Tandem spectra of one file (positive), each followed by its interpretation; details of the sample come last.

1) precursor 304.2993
304.299; 100 C21H38N+ (precursor) | 212.236; 12 C14H30N+ (C7H8 lost) | 91.054; 7 C7H7+ | 213.240; 2
Assignment: [M]+ of C21H38N: Benzododecinium, CCCCCCCCCCCC[N+](C)(C)Cc1ccccc1, or an isomer much like it. Likely class: Benzene and substituted derivatives. Confidence 0.97. RT 8.8 min.
Possible structures for C21H38N [M]+ (probability): 0.97 Benzododecinium, CCCCCCCCCCCC[N+](C)(C)Cc1ccccc1; 0.03 not listed

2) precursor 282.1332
250.106; 100 C13H16NO4+ (CH4O lost) | 282.136; 73 | 222.112; 47 C12H16NO3+ (C2H4O2 lost) | 204.100; 23 C12H14NO2+ (C2H6O3 lost) | 266.035; 21 | 262.040; 21 | 166.094; 19 | 232.095; 19 C13H14NO3+ (CH6O2 lost) |
165.091; 15 C10H13O2+ | 222.185; 15 | 90.055; 14 C3H8NO2+ | 115.039; 13 C5H7O3+ | 242.036; 13 | 222.156; 13 | 214.041; 12 | 264.122; 10 C14H18NO4+ (H2O lost) |
168.102; 9 C9H14NO2+ | 240.143; 8 | 238.041; 8 | 224.116; 7 | 236.129; 7 | 154.086; 6 C8H12NO2+ | 267.116; 6 | 135.006; 4 |
127.134; 4 | 112.844; 4 | 87.924; 4 | 210.813; 4
Assignment: Composition C14H20NO5+; not identified further. Confidence 0.99. RT 9.0 min.

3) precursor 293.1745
237.111; 100 C13H17O4+ (C4H8 lost) | 209.116; 38 C12H17O3+ (C5H8O lost) | 181.049; 21 C9H9O4+ | 265.179; 11 C16H25O3+ (CO lost) | 293.174; 6 C17H25O4+ (precursor) | 219.101; 6 C13H15O3+ (C4H10O lost) | 153.054; 3 | 191.106; 3 |
167.106; 2
Assignment: C17H25O4+; most likely C17H24O4 as [M+H]+. No structure assigned. Confidence 0.82. RT 9.0 min.

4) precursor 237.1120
237.110; 100 C13H17O4+ (precursor) | 181.049; 64 C9H9O4+ (C4H8 lost) | 209.116; 49 C12H17O3+ (CO lost) | 153.054; 21 C8H9O3+ (C5H8O lost) | 191.106; 12 C12H15O2+ (CH2O2 lost) | 219.101; 12 C13H15O3+ (H2O lost) | 111.080; 7 C7H11O+ | 111.044; 6 C6H7O2+ |
195.101; 6 C11H15O3+ (C2H2O lost) | 125.023; 5 C6H5O3+ | 163.038; 4 C9H7O3+ (C4H10O lost) | 129.054; 4 C6H9O3+ | 139.038; 4 C7H7O3+ (C6H10O lost) | 57.069; 3 C4H9+ | 135.044; 3 | 125.059; 2 |
177.090; 2 | 149.096; 2 | 163.111; 2 | 181.121; 2
Assignment: Composition C13H17O4+; not identified further. Confidence 0.99. RT 9.0 min.

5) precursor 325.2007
237.111; 100 C13H17O4+ (C5H12O lost) | 209.117; 47 C12H17O3+ | 269.137; 16 C14H21O5+ (C4H8 lost) | 293.174; 4 | 251.127; 3 | 181.049; 2
Assignment: Best ion formula, uncertain: C18H29O5+. Confidence 0.84. RT 9.1 min.

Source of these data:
Source given for the study: environmental samples
Instrument: LTQ Orbitrap Elite
Study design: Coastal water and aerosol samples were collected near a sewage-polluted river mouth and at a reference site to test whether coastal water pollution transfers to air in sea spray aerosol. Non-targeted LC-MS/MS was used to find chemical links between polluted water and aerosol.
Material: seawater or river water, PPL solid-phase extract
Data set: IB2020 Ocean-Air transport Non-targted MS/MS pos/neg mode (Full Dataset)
